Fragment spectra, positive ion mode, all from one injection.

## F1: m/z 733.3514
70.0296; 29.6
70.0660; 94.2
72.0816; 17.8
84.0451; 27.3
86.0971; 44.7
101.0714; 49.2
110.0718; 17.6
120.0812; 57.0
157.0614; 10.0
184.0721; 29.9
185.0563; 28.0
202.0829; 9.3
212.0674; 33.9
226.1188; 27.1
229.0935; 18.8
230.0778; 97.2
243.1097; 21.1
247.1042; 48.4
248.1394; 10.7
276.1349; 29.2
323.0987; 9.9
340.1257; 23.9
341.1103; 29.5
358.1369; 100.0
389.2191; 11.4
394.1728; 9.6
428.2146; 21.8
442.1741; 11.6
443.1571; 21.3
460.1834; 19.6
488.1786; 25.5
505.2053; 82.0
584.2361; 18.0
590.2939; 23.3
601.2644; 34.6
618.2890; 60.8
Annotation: Ion C33H49N8O11+, likely [M+H]+ of C33H48N8O11; structure open. Class: Polypeptides. Retention time: 9.2 min.
Fragment ions: 70.0296 C3H4NO+ | 70.0660 C4H8N+ | 72.0816 C4H10N+ | 84.0451 C4H6NO+ | 86.0971 C5H12N+ | 101.0714 C4H9N2O+ | 110.0718 C5H8N3+ | 120.0812 C8H10N+ | 157.0614 C6H9N2O3+ | 184.0721 C7H10N3O3+ | 185.0563 C7H9N2O4+ | 202.0829 C7H12N3O4+ | 212.0674 C8H10N3O4+ | 226.1188 C10H16N3O3+ | 230.0778 C8H12N3O5+ | 243.1097 C9H15N4O4+ | 247.1042 C8H15N4O5+ | 248.1394 C13H18N3O2+ | 276.1349 C14H18N3O3+ | 323.0987 C12H19O10+ | 341.1103 C13H17N4O7+ | 358.1369 C13H20N5O7+ | 442.1741 C21H24N5O6+ | 488.1786 C22H26N5O8+ | 505.2053 C22H29N6O8+ | 584.2361 C28H34N5O9+ | 590.2939 C27H40N7O8+ | 601.2644 C28H37N6O9+ | 618.2890 C28H40N7O9+

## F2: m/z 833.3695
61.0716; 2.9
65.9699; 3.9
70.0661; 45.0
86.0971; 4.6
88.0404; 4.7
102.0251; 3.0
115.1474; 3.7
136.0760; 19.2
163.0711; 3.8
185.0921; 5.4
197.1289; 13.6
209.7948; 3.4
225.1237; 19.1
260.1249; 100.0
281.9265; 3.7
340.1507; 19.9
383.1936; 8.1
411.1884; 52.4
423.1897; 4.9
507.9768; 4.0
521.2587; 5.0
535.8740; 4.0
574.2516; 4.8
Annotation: Ion C37H53N8O14+, likely [M+H]+ of C37H52N8O14; structure open. Class: Polypeptides. Retention time: 8.0 min.
Fragment ions: 70.0661 C4H8N+ | 86.0971 C5H12N+ | 88.0404 C3H6NO2+ | 136.0760 C8H10NO+ | 185.0921 C8H13N2O3+ | 197.1289 C10H17N2O2+ | 225.1237 C11H17N2O3+ | 260.1249 C10H18N3O5+ | 340.1507 C15H22N3O6+
Ranked candidates for C37H52N8O14 [M+H]+: CC(C)CC(NC(=O)C1CCC(=O)N1)C(=O)NC(CC(=O)O)C(=O)NC(C)C(=O)NC(Cc1ccc(O)cc1)C(=O)N1CCCC1C(=O)NC(CO)C(=O)NCC(=O)O (in silico) 9% | CCC(C)C(NC(=O)C1CCC(=O)N1)C(=O)NC(CC(=O)O)C(=O)NC(C)C(=O)NC(Cc1ccc(O)cc1)C(=O)N1CCCC1C(=O)NC(CO)C(=O)NCC(=O)O (in silico) 3% | not listed 88%

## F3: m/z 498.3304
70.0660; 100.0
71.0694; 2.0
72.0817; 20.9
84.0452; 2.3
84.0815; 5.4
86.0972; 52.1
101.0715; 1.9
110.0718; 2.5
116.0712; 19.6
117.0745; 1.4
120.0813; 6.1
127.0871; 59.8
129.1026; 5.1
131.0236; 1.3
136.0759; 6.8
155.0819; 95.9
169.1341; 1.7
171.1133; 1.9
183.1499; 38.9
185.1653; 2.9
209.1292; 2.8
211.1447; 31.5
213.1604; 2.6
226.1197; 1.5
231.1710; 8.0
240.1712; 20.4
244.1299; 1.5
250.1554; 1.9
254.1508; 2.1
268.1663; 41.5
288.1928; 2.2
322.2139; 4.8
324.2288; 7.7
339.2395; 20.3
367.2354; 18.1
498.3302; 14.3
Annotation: Ion C24H44N5O6+, likely [M+H]+ of C24H43N5O6; structure open. Class: Polypeptides. Retention time: 8.8 min.
Fragment ions: 70.0660 C4H8N+ | 72.0817 C4H10N+ | 84.0815 C5H10N+ | 86.0972 C5H12N+ | 116.0712 C5H10NO2+ | 120.0813 C8H10N+ | 127.0871 C6H11N2O+ | 129.1026 C6H13N2O+ | 136.0759 C8H10NO+ | 155.0819 C7H11N2O2+ | 183.1499 C10H19N2O+ | 211.1447 C11H19N2O2+ | 231.1710 C11H23N2O3+ | 240.1712 C12H22N3O2+ | 268.1663 C13H22N3O3+ | 322.2139 C17H28N3O3+ | 324.2288 C17H30N3O3+ | 339.2395 C17H31N4O3+ | 367.2354 C18H31N4O4+ | 498.3302 C24H44N5O6+ precursor

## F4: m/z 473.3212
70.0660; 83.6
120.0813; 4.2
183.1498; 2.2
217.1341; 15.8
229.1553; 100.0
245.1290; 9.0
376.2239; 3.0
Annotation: Not annotated. Retention time: 9.1 min.

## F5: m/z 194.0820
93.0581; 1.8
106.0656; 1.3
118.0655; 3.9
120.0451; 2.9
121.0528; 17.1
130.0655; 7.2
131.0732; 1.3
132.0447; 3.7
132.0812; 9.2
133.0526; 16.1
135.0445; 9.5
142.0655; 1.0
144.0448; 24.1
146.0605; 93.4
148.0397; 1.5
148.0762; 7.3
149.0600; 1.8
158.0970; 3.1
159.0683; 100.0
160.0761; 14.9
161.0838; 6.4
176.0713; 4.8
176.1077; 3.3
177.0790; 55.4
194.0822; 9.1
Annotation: Ion C10H12NO3+, likely [M+H]+ of C10H11NO3; structure open. Retention time: 8.0 min.
Fragment ions: 121.0528 C7H7NO+• | 130.0655 C9H8N+ (CH2O2 + H2O lost) | 132.0812 C9H10N+ (CH2O3 lost) | 133.0526 C8H7NO+• | 135.0445 C8H7O2+ (C2H5NO lost) | 144.0448 C9H6NO+ (CH6O2 lost) | 146.0605 C9H8NO+ (CH4O2 lost) | 148.0762 C9H10NO+ (CH2O2 lost) | 159.0683 C10H9NO+• | 176.0713 C10H10NO2+ (H2O lost) | 177.0790 C10H11NO2+• | 194.0822 C10H12NO3+ precursor

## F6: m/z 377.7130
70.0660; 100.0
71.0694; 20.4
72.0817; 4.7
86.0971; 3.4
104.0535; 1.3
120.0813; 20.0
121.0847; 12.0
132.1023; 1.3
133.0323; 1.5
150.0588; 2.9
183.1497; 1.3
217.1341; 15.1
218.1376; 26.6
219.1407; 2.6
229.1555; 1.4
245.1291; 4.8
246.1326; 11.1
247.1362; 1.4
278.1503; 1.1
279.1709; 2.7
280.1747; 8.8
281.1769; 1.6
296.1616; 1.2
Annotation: Unknown. Retention time: 8.1 min.

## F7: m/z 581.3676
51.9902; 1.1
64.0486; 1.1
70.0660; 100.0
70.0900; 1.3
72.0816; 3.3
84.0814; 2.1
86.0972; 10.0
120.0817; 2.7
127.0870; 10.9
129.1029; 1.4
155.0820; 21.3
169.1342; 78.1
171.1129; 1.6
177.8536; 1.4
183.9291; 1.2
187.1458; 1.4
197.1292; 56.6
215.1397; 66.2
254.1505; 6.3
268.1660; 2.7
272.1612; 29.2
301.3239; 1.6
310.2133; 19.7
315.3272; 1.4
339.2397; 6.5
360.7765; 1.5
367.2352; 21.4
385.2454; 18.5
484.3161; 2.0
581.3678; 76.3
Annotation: Ion C28H49N6O7+, likely [M+H]+ of C28H48N6O7; structure open. Class: Polypeptides. Retention time: 8.3 min.
Fragment ions: 70.0660 C4H8N+ | 86.0972 C5H12N+ | 127.0870 C6H11N2O+ | 155.0820 C7H11N2O2+ | 169.1342 C9H17N2O+ | 197.1292 C10H17N2O2+ | 215.1397 C10H19N2O3+ | 254.1505 C12H20N3O3+ | 272.1612 C12H22N3O4+ | 310.2133 C16H28N3O3+ | 367.2352 C18H31N4O4+ | 385.2454 C18H33N4O5+ | 581.3678 C28H49N6O7+ precursor
Ranked candidates for C28H48N6O7 [M+H]+: CC(C)CC(NC(=O)C(NC(=O)C1CCCN1)C(C)C)C(=O)NCC(=O)N1CCCC1C(=O)NC(C(=O)O)C(C)C 42% | not listed 58%

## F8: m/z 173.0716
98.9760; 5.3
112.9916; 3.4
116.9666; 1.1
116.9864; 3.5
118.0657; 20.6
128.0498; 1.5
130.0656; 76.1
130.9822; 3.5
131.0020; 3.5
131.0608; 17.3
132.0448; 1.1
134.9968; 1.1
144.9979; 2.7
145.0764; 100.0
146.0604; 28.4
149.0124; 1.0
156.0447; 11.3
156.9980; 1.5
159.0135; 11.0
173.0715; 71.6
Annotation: Composition C10H9N2O+; not identified further. Retention time: 8.2 min.
Fragment ions: 118.0657 C8H8N+ (C2HNO lost) | 130.0656 C9H8N+ (HNCO lost) | 131.0608 C8H7N2+ (C2H2O lost) | 145.0764 C9H9N2+ (CO lost) | 146.0604 C9H8NO+ (HCN lost) | 156.0447 C10H6NO+ (NH3 lost) | 173.0715 C10H9N2O+ precursor

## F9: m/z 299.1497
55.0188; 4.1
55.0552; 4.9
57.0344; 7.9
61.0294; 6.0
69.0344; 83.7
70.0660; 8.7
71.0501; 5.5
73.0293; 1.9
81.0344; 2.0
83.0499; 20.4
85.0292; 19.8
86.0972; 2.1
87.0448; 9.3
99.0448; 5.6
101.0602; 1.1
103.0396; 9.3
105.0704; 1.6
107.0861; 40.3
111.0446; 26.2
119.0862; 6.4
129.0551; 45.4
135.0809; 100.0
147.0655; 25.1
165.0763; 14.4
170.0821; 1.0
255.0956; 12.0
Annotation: Ion C15H23O6+, likely [M+H]+ of C15H22O6; structure open. Retention time: 8.9 min.
Fragment ions: 55.0188 C3H3O+ | 55.0552 C4H7+ | 57.0344 C3H5O+ | 61.0294 C2H5O2+ | 69.0344 C4H5O+ | 71.0501 C4H7O+ | 83.0499 C5H7O+ | 85.0292 C4H5O2+ | 87.0448 C4H7O2+ | 99.0448 C5H7O2+ | 103.0396 C4H7O3+ | 107.0861 C8H11+ | 111.0446 C6H7O2+ | 119.0862 C9H11+ | 129.0551 C6H9O3+ | 135.0809 C9H11O+ | 147.0655 C6H11O4+ | 165.0763 C6H13O5+
Ranked candidates for C15H22O6 [M+H]+: Cc1ccc(C2OCC(O)C(C(O)C(O)CO)O2)cc1C 14% | Cc1ccc(C2OC(CO)C(O)C(C(O)CO)O2)cc1C 11% | Cc1ccc(C2OCC(O)C(C(O)C(O)CO)O2)c(C)c1 5% | not listed 70%

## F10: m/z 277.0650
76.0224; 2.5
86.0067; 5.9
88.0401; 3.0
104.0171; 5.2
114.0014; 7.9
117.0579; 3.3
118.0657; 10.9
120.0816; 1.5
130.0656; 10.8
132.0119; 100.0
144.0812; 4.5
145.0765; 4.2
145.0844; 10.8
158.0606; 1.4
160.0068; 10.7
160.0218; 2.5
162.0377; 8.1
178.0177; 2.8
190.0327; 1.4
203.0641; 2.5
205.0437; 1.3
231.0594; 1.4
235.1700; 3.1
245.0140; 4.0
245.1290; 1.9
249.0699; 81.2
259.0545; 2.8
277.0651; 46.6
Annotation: Ion C13H13N2O3S+, likely [M+H]+ of C13H12N2O3S; structure open. Retention time: 8.4 min.
Fragment ions: 86.0067 C3H4NS+ | 104.0171 C3H6NOS+ | 114.0014 C4H4NOS+ | 118.0657 C8H8N+ | 130.0656 C9H8N+ | 132.0119 C4H6NO2S+ | 144.0812 C10H10N+ | 145.0765 C9H9N2+ | 160.0068 C5H6NO3S+ | 162.0377 C9H8NS+ | 249.0699 C12H13N2O2S+ (CO lost) | 277.0651 C13H13N2O3S+ precursor
Ranked candidates for C13H12N2O3S [M+H]+: O=C(O)C1CSC(c2c[nH]c3ccccc23)C(=O)N1 (in silico) 9% | O=C(O)C1CSC(=O)C(c2c[nH]c3ccccc23)N1 (in silico) 4% | not listed 87%

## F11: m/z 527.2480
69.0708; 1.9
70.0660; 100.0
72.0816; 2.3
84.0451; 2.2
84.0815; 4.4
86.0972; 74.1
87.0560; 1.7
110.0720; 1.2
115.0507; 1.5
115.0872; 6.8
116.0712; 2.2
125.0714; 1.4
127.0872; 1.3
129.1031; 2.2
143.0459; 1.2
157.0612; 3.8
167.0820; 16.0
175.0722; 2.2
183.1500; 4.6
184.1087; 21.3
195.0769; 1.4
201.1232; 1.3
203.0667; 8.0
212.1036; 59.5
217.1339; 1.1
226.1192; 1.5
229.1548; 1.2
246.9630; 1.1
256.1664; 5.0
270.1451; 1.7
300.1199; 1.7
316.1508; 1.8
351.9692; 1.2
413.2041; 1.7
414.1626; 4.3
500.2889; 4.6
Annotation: Ion C22H35N6O9+, likely [M+H]+ of C22H34N6O9; structure open. Retention time: 8.6 min.
Fragment ions: 70.0660 C4H8N+ | 84.0815 C5H10N+ | 86.0972 C5H12N+ | 115.0872 C5H11N2O+ | 167.0820 C8H11N2O2+ | 183.1500 C10H19N2O+ | 184.1087 C8H14N3O2+ | 203.0667 C7H11N2O5+ | 212.1036 C9H14N3O3+ | 256.1664 C12H22N3O3+ | 414.1626 C16H24N5O8+

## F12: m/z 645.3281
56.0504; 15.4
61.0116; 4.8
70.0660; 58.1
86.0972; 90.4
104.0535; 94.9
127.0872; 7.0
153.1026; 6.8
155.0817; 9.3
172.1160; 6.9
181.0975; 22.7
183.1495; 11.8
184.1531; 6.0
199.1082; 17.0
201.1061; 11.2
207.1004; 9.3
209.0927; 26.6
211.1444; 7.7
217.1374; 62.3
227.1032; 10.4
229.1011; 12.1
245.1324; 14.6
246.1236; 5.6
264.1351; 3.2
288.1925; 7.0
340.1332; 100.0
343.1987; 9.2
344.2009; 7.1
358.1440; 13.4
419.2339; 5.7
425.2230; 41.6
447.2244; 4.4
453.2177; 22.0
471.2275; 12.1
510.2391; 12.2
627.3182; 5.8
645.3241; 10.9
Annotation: Ion C28H49N6O9S+, likely [M+H]+ of C28H48N6O9S; structure open. Class: Polypeptides. Retention time: 8.4 min.
Fragment ions: 56.0504 C3H6N+ | 61.0116 C2H5S+ | 70.0660 C4H8N+ | 86.0972 C5H12N+ | 104.0535 C4H10NS+ | 127.0872 C6H11N2O+ | 153.1026 C8H13N2O+ | 155.0817 C7H11N2O2+ | 172.1160 C9H18NS+ | 181.0975 C9H13N2O2+ | 183.1495 C10H19N2O+ | 199.1082 C9H15N2O3+ | 201.1061 C9H17N2OS+ | 207.1004 C8H11N6O+ | 209.0927 C10H13N2O3+ | 211.1444 C11H19N2O2+ | 217.1374 C10H21N2OS+ | 227.1032 C10H15N2O4+ | 288.1925 C13H26N3O4+ | 340.1332 C15H22N3O4S+ | 343.1987 C15H27N4O5+ | 344.2009 C16H30N3O3S+ | 358.1440 C15H24N3O5S+ | 471.2275 C21H35N4O6S+ | 510.2391 C23H36N5O6S+ | 627.3182 C28H47N6O8S+ (H2O lost) | 645.3241 C28H49N6O9S+ precursor
Ranked candidates for C28H48N6O9S [M+H]+: CCC(C)C(NC(=O)C(CCSC)NC(=O)C1CCCN1C(=O)C(N)CCC(=O)O)C(=O)NCC(=O)NC(C(=O)O)C(C)C 30% | CSCCC(NC(=O)C1CCCN1C(=O)C(N)CCC(=O)O)C(=O)NC(CC(C)C)C(=O)NCC(=O)NC(C(=O)O)C(C)C (in silico) 6% | not listed 64%

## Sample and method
Organism: Erwinia endophytica
Mass spectrometer: Q Exactive
Preparation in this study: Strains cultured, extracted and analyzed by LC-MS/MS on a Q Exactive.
Strain: BSTT30
Data set: Tiny Earth JGI strains Batch 1
MassIVE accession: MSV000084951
